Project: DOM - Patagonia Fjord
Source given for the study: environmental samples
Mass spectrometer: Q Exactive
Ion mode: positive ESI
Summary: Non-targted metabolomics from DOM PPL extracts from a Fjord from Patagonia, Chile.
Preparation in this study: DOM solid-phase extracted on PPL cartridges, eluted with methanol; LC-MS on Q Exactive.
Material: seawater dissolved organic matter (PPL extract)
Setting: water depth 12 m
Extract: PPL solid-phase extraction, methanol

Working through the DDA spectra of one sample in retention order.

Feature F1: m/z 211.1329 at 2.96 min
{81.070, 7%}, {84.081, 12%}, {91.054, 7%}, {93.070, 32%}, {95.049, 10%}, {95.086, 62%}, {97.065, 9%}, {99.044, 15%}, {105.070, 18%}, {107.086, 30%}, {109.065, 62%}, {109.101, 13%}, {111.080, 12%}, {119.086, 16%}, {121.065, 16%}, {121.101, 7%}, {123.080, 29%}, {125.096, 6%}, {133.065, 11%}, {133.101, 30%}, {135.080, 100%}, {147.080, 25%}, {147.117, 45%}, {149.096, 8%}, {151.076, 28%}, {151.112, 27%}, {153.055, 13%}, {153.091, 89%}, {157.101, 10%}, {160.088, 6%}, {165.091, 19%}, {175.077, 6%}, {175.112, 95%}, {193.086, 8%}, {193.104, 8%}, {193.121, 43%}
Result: The ion is best explained as C12H19O3+.
Peak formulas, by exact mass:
- 175.112 = C12H15O+
- 165.091 = C10H13O2+
- 157.101 = C12H13+
- 153.091 = C9H13O2+
- 153.055 = C8H9O3+
- 151.112 = C10H15O+
- 151.076 = C9H11O2+
- 149.096 = C10H13O+
- 147.117 = C11H15+
- 147.080 = C10H11O+
- 133.065 = C9H9O+
- 125.096 = C8H13O+
- 121.065 = C8H9O+
- 119.086 = C9H11+
- 111.080 = C7H11O+
- 109.101 = C8H13+
- 109.065 = C7H9O+
- 107.086 = C8H11+
- 105.070 = C8H9+
- 99.044 = C5H7O2+
- 97.065 = C6H9O+
- 95.086 = C7H11+
- 95.049 = C6H7O+
- 93.070 = C7H9+
- 91.054 = C7H7+
- 81.070 = C6H9+

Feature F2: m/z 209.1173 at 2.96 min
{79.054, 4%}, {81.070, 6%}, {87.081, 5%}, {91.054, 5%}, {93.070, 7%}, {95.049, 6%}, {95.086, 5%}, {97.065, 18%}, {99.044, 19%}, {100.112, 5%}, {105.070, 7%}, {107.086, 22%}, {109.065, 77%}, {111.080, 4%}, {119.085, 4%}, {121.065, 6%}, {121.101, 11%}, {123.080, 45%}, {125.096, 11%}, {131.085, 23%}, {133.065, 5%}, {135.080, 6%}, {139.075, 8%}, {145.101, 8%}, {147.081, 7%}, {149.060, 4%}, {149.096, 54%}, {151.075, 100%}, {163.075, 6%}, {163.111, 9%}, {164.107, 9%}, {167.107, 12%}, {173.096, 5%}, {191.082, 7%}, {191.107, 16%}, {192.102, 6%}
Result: The ion is C12H17O3+.
Peak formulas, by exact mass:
- 191.107 = C12H15O2+
- 173.096 = C12H13O+
- 167.107 = C10H15O2+
- 163.111 = C11H15O+
- 163.075 = C10H11O2+
- 151.075 = C9H11O2+
- 149.096 = C10H13O+
- 147.081 = C10H11O+
- 145.101 = C11H13+
- 139.075 = C8H11O2+
- 133.065 = C9H9O+
- 131.085 = C10H11+
- 125.096 = C8H13O+
- 121.065 = C8H9O+
- 119.085 = C9H11+
- 111.080 = C7H11O+
- 109.065 = C7H9O+
- 107.086 = C8H11+
- 105.070 = C8H9+
- 99.044 = C5H7O2+
- 97.065 = C6H9O+
- 95.086 = C7H11+
- 95.049 = C6H7O+
- 93.070 = C7H9+
- 91.054 = C7H7+
- 87.081 = C5H11O+
- 81.070 = C6H9+
- 79.054 = C6H7+

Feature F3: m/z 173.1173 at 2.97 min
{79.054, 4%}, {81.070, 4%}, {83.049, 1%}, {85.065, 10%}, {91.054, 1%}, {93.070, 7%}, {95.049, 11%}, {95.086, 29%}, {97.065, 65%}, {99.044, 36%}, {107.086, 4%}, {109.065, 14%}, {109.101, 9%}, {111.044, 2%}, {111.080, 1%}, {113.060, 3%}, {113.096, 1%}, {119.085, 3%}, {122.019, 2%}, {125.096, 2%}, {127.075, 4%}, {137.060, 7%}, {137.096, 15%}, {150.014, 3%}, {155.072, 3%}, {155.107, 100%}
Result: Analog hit: gamma-Decalactone | CCCCCCC1CCC(=O)O1 | [M+H]+ | delta +1.9793 | +O -CH2. Formula C9H16O3, [M+H]+. The formula is firmer than the structure.
Peak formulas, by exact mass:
- 155.107 = C9H15O2+
- 137.096 = C9H13O+
- 127.075 = C7H11O2+
- 125.096 = C8H13O+
- 119.085 = C9H11+
- 113.096 = C7H13O+
- 113.060 = C6H9O2+
- 111.080 = C7H11O+
- 111.044 = C6H7O2+
- 109.101 = C8H13+
- 109.065 = C7H9O+
- 107.086 = C8H11+
- 99.044 = C5H7O2+
- 97.065 = C6H9O+
- 95.086 = C7H11+
- 95.049 = C6H7O+
- 93.070 = C7H9+
- 91.054 = C7H7+
- 85.065 = C5H9O+
- 83.049 = C5H7O+
- 81.070 = C6H9+
- 79.054 = C6H7+

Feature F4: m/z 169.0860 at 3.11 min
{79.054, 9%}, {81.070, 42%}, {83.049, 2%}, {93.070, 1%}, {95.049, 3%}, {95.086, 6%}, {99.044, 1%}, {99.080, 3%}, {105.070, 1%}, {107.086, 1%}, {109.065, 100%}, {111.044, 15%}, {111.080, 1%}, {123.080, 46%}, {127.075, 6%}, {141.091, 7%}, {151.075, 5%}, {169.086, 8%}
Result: The ion is C9H13O3+.
Peak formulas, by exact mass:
- 169.086 = C9H13O3+ (precursor)
- 151.075 = C9H11O2+
- 141.091 = C8H13O2+
- 127.075 = C7H11O2+
- 111.044 = C6H7O2+
- 109.065 = C7H9O+
- 95.086 = C7H11+
- 81.070 = C6H9+
- 79.054 = C6H7+

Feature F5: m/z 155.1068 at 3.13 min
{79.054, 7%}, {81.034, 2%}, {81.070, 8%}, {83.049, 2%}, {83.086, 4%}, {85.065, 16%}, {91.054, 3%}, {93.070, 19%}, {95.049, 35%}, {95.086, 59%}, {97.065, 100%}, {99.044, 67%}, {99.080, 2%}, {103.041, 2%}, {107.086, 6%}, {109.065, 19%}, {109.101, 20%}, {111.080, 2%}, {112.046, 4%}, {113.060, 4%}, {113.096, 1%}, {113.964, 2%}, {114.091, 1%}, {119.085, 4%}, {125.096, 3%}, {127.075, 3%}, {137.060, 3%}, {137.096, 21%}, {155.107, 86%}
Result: The ion is C9H15O2+.
Peak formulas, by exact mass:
- 155.107 = C9H15O2+ (precursor)
- 137.096 = C9H13O+
- 119.085 = C9H11+
- 109.101 = C8H13+
- 109.065 = C7H9O+
- 107.086 = C8H11+
- 99.044 = C5H7O2+
- 97.065 = C6H9O+
- 95.086 = C7H11+
- 95.049 = C6H7O+
- 93.070 = C7H9+
- 85.065 = C5H9O+
- 83.086 = C6H11+
- 81.070 = C6H9+
- 79.054 = C6H7+

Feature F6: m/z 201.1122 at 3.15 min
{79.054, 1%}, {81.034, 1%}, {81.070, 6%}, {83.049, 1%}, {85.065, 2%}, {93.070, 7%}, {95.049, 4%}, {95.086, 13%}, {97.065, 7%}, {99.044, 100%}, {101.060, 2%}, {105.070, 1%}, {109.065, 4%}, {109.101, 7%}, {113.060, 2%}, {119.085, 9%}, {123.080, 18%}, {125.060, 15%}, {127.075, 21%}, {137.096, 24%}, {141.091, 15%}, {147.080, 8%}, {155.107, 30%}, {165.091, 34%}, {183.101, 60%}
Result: The ion is C10H17O4+.
Peak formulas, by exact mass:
- 183.101 = C10H15O3+
- 165.091 = C10H13O2+
- 155.107 = C9H15O2+
- 147.080 = C10H11O+
- 141.091 = C8H13O2+
- 137.096 = C9H13O+
- 127.075 = C7H11O2+
- 125.060 = C7H9O2+
- 119.085 = C9H11+
- 109.101 = C8H13+
- 99.044 = C5H7O2+
- 97.065 = C6H9O+
- 95.086 = C7H11+
- 93.070 = C7H9+
- 81.070 = C6H9+

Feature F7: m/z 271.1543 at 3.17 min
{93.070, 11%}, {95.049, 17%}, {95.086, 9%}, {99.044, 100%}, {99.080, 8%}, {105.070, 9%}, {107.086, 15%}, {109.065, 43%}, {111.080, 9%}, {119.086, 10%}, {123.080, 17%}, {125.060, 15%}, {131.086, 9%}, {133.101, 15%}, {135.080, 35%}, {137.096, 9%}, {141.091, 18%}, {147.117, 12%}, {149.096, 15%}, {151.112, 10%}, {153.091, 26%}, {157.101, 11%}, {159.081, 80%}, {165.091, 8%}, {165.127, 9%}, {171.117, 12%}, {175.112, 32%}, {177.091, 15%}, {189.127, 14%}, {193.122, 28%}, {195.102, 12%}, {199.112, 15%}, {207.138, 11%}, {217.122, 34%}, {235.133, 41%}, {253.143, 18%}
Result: The ion is C14H23O5+.
Peak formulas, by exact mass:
- 253.143 = C14H21O4+
- 235.133 = C14H19O3+
- 217.122 = C14H17O2+
- 207.138 = C13H19O2+
- 199.112 = C14H15O+
- 195.102 = C11H15O3+
- 193.122 = C12H17O2+
- 189.127 = C13H17O+
- 177.091 = C11H13O2+
- 175.112 = C12H15O+
- 171.117 = C13H15+
- 165.127 = C11H17O+
- 165.091 = C10H13O2+
- 159.081 = C11H11O+
- 157.101 = C12H13+
- 153.091 = C9H13O2+
- 151.112 = C10H15O+
- 149.096 = C10H13O+
- 147.117 = C11H15+
- 141.091 = C8H13O2+
- 137.096 = C9H13O+
- 131.086 = C10H11+
- 125.060 = C7H9O2+
- 119.086 = C9H11+
- 111.080 = C7H11O+
- 109.065 = C7H9O+
- 107.086 = C8H11+
- 105.070 = C8H9+
- 99.080 = C6H11O+
- 99.044 = C5H7O2+
- 95.086 = C7H11+
- 95.049 = C6H7O+
- 93.070 = C7H9+

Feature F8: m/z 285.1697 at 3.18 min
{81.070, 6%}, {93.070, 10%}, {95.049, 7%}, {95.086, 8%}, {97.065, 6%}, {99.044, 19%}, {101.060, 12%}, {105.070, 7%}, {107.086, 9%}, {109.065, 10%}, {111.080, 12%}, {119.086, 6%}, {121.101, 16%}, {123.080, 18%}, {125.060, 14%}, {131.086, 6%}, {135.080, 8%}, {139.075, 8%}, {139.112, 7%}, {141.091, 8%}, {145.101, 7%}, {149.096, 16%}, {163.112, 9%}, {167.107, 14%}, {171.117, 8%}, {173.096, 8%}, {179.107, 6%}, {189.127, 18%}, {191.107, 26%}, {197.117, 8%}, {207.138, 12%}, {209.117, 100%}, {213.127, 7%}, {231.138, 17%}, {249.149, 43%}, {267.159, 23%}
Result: Ion C15H25O5+, likely [M+H]+ of C15H24O5; structure open.
Peak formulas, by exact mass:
- 267.159 = C15H23O4+
- 249.149 = C15H21O3+
- 231.138 = C15H19O2+
- 213.127 = C15H17O+
- 209.117 = C12H17O3+
- 207.138 = C13H19O2+
- 197.117 = C11H17O3+
- 191.107 = C12H15O2+
- 189.127 = C13H17O+
- 179.107 = C11H15O2+
- 173.096 = C12H13O+
- 171.117 = C13H15+
- 167.107 = C10H15O2+
- 163.112 = C11H15O+
- 149.096 = C10H13O+
- 145.101 = C11H13+
- 141.091 = C8H13O2+
- 139.112 = C9H15O+
- 139.075 = C8H11O2+
- 131.086 = C10H11+
- 125.060 = C7H9O2+
- 119.086 = C9H11+
- 111.080 = C7H11O+
- 109.065 = C7H9O+
- 107.086 = C8H11+
- 105.070 = C8H9+
- 101.060 = C5H9O2+
- 99.044 = C5H7O2+
- 97.065 = C6H9O+
- 95.086 = C7H11+
- 95.049 = C6H7O+
- 93.070 = C7H9+
- 81.070 = C6H9+
Chance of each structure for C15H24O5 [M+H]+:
- Dihydroartemisinin, CC1CCC2C(C)C(O)OC3OC4(C)CCC1C32OO4: 0.37
- not listed: 0.63

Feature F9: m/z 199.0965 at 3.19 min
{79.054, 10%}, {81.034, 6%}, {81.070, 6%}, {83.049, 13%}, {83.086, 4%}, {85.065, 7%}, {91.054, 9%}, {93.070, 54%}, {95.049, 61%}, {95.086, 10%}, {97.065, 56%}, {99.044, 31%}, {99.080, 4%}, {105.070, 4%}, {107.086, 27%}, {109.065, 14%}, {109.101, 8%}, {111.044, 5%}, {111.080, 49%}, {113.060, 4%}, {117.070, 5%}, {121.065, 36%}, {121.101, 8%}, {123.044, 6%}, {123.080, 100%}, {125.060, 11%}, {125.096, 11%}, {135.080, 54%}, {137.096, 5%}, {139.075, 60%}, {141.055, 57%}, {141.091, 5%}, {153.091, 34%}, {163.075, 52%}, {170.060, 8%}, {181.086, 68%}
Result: Ion C10H15O4+, likely [M+H]+ of C10H14O4; structure open.
Peak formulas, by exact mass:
- 181.086 = C10H13O3+
- 163.075 = C10H11O2+
- 153.091 = C9H13O2+
- 141.091 = C8H13O2+
- 141.055 = C7H9O3+
- 139.075 = C8H11O2+
- 137.096 = C9H13O+
- 125.096 = C8H13O+
- 125.060 = C7H9O2+
- 123.044 = C7H7O2+
- 121.065 = C8H9O+
- 117.070 = C9H9+
- 111.080 = C7H11O+
- 111.044 = C6H7O2+
- 109.101 = C8H13+
- 109.065 = C7H9O+
- 107.086 = C8H11+
- 105.070 = C8H9+
- 99.044 = C5H7O2+
- 97.065 = C6H9O+
- 95.086 = C7H11+
- 95.049 = C6H7O+
- 93.070 = C7H9+
- 91.054 = C7H7+
- 85.065 = C5H9O+
- 83.049 = C5H7O+
- 81.070 = C6H9+
- 81.034 = C5H5O+
- 79.054 = C6H7+

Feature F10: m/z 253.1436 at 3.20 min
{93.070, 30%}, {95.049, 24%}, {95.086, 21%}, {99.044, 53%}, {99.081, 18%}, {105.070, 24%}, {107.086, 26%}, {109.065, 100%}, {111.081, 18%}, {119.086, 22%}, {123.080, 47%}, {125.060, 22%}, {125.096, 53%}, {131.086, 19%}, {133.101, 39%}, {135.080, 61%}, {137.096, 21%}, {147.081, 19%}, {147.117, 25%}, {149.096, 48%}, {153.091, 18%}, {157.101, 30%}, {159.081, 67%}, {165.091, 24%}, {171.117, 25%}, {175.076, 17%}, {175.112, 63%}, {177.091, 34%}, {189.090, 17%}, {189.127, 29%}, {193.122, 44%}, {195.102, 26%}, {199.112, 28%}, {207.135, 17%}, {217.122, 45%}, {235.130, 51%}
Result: The ion is C14H21O4+.
Peak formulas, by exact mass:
- 217.122 = C14H17O2+
- 199.112 = C14H15O+
- 195.102 = C11H15O3+
- 193.122 = C12H17O2+
- 189.127 = C13H17O+
- 189.090 = C12H13O2+
- 177.091 = C11H13O2+
- 175.112 = C12H15O+
- 175.076 = C11H11O2+
- 171.117 = C13H15+
- 165.091 = C10H13O2+
- 159.081 = C11H11O+
- 157.101 = C12H13+
- 153.091 = C9H13O2+
- 149.096 = C10H13O+
- 147.117 = C11H15+
- 147.081 = C10H11O+
- 137.096 = C9H13O+
- 131.086 = C10H11+
- 125.096 = C8H13O+
- 125.060 = C7H9O2+
- 119.086 = C9H11+
- 111.081 = C7H11O+
- 109.065 = C7H9O+
- 107.086 = C8H11+
- 105.070 = C8H9+
- 99.081 = C6H11O+
- 99.044 = C5H7O2+
- 95.086 = C7H11+
- 95.049 = C6H7O+
- 93.070 = C7H9+

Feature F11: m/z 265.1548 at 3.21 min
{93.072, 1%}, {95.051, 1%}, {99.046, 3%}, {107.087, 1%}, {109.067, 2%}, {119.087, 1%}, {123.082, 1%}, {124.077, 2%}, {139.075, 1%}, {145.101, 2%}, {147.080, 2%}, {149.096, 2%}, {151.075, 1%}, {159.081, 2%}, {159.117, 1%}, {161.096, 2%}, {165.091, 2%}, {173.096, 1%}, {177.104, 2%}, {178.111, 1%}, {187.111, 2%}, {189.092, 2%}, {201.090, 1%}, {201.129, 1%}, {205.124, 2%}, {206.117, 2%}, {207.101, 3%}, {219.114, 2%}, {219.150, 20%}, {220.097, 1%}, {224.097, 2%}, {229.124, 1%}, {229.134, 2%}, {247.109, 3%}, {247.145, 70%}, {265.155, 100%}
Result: The ion is C14H21N2O3+.
Peak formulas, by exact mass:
- 265.155 = C14H21N2O3+ (precursor)
- 247.145 = C14H19N2O2+

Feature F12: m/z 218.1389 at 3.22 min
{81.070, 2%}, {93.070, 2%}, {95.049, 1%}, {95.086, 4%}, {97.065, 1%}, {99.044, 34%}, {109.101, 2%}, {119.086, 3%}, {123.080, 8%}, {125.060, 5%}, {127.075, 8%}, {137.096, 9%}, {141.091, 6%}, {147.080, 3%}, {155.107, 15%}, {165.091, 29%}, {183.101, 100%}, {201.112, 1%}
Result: Ion C10H20NO4+, likely [M+NH4]+ of C10H16O4; structure open.
Peak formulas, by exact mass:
- 183.101 = C10H15O3+
- 165.091 = C10H13O2+
- 155.107 = C9H15O2+
- 141.091 = C8H13O2+
- 137.096 = C9H13O+
- 127.075 = C7H11O2+
- 125.060 = C7H9O2+
- 99.044 = C5H7O2+
Chance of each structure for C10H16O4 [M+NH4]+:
- 6,9-dioxo-decanoic acid, CC(=O)CCC(=O)CCCCC(=O)O: 0.22
- not listed: 0.78

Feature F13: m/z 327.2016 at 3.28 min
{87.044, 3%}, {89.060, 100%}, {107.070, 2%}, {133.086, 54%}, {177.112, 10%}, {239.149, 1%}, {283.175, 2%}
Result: The ion is C14H31O8+. Class: Organooxygen compounds.
Peak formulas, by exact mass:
- 177.112 = C8H17O4+
- 89.060 = C4H9O2+

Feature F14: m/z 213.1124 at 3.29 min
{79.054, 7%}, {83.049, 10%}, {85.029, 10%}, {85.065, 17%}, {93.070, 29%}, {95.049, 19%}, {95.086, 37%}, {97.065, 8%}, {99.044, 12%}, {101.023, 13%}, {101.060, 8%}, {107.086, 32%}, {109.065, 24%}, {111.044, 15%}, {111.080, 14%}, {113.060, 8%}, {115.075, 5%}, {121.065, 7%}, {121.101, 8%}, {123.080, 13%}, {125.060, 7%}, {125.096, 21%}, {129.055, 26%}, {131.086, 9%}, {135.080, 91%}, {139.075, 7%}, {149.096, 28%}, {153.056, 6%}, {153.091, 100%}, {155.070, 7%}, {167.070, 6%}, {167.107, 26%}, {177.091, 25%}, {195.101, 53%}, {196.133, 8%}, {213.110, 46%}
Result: The ion is C11H17O4+. This ion alone may not settle the call.
Peak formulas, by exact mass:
- 213.110 = C11H17O4+ (precursor)
- 195.101 = C11H15O3+
- 177.091 = C11H13O2+
- 167.107 = C10H15O2+
- 167.070 = C9H11O3+
- 155.070 = C8H11O3+
- 153.091 = C9H13O2+
- 153.056 = C8H9O3+
- 149.096 = C10H13O+
- 139.075 = C8H11O2+
- 131.086 = C10H11+
- 129.055 = C6H9O3+
- 125.096 = C8H13O+
- 125.060 = C7H9O2+
- 121.065 = C8H9O+
- 115.075 = C6H11O2+
- 113.060 = C6H9O2+
- 111.080 = C7H11O+
- 111.044 = C6H7O2+
- 109.065 = C7H9O+
- 107.086 = C8H11+
- 101.060 = C5H9O2+
- 101.023 = C4H5O3+
- 99.044 = C5H7O2+
- 97.065 = C6H9O+
- 95.086 = C7H11+
- 95.049 = C6H7O+
- 93.070 = C7H9+
- 85.065 = C5H9O+
- 85.029 = C4H5O2+
- 83.049 = C5H7O+
- 79.054 = C6H7+

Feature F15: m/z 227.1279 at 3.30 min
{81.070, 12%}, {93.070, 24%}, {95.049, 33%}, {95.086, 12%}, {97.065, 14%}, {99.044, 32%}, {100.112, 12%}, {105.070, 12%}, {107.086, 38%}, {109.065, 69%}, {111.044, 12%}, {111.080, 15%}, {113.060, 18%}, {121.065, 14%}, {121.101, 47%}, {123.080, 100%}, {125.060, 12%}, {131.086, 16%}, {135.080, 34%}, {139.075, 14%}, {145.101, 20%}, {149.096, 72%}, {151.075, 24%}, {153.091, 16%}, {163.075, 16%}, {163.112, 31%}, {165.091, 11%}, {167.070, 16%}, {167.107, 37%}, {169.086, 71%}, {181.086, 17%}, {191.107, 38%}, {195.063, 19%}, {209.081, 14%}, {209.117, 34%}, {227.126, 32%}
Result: Ion C12H19O4+, likely [M+H]+ of C12H18O4; structure open.
Peak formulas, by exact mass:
- 227.126 = C12H19O4+ (precursor)
- 209.117 = C12H17O3+
- 191.107 = C12H15O2+
- 181.086 = C10H13O3+
- 169.086 = C9H13O3+
- 167.107 = C10H15O2+
- 167.070 = C9H11O3+
- 165.091 = C10H13O2+
- 163.112 = C11H15O+
- 163.075 = C10H11O2+
- 153.091 = C9H13O2+
- 151.075 = C9H11O2+
- 149.096 = C10H13O+
- 145.101 = C11H13+
- 139.075 = C8H11O2+
- 131.086 = C10H11+
- 125.060 = C7H9O2+
- 121.065 = C8H9O+
- 113.060 = C6H9O2+
- 111.080 = C7H11O+
- 111.044 = C6H7O2+
- 109.065 = C7H9O+
- 107.086 = C8H11+
- 105.070 = C8H9+
- 99.044 = C5H7O2+
- 97.065 = C6H9O+
- 95.086 = C7H11+
- 95.049 = C6H7O+
- 93.070 = C7H9+
- 81.070 = C6H9+

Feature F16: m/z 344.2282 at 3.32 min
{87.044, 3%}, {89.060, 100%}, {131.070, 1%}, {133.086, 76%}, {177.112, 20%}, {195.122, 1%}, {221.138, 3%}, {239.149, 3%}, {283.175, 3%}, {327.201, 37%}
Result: [M+NH4]+ of C14H30O8: heptaethylene glycol, OCCOCCOCCOCCOCCOCCOCCO. Class: Organooxygen compounds.
Peak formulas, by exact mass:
- 327.201 = C14H31O8+
- 177.112 = C8H17O4+
- 89.060 = C4H9O2+
Chance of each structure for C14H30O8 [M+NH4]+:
- heptaethylene glycol, OCCOCCOCCOCCOCCOCCOCCO: 0.96
- not listed: 0.04

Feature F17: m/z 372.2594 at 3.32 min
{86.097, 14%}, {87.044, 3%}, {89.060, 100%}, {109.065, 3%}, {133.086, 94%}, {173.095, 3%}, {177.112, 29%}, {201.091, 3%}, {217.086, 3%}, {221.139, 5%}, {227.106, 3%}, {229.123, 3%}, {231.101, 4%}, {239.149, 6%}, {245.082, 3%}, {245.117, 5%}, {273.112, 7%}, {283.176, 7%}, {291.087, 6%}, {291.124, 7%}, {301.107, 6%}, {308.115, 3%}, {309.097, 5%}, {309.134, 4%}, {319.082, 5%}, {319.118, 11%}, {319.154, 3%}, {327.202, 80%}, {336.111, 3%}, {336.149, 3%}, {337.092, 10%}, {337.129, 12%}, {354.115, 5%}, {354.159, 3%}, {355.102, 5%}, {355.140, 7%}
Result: Ion C16H38NO8+, likely [M+NH4]+ of C16H34O8; structure open. Class: Organooxygen compounds.
Peak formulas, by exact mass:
- 327.202 = C14H31O8+
- 283.176 = C12H27O7+
- 239.149 = C10H23O6+
- 177.112 = C8H17O4+
- 89.060 = C4H9O2+
Chance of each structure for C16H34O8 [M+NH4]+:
- CCOCCOCCOCCOCCOCCOCCOCCO: 0.20
- not listed: 0.80

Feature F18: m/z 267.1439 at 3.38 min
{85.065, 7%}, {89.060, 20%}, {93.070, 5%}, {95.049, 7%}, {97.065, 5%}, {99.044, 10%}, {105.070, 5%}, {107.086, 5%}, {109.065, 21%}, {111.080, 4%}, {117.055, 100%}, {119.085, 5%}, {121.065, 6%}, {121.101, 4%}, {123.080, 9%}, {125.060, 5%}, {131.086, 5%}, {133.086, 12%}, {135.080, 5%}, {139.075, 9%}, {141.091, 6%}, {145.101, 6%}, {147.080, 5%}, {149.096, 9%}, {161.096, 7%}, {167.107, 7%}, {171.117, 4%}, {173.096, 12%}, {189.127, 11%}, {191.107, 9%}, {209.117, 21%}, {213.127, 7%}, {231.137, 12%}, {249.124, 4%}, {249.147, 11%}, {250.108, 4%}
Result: Ion C11H23O7+, likely [M+H]+ of C11H22O7; structure open.
Peak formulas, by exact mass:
- 167.107 = C10H15O2+
- 149.096 = C10H13O+
- 147.080 = C10H11O+
- 141.091 = C8H13O2+
- 139.075 = C8H11O2+
- 131.086 = C10H11+
- 125.060 = C7H9O2+
- 121.065 = C8H9O+
- 119.085 = C9H11+
- 117.055 = C5H9O3+
- 111.080 = C7H11O+
- 109.065 = C7H9O+
- 107.086 = C8H11+
- 105.070 = C8H9+
- 99.044 = C5H7O2+
- 97.065 = C6H9O+
- 95.049 = C6H7O+
- 93.070 = C7H9+
- 89.060 = C4H9O2+
- 85.065 = C5H9O+
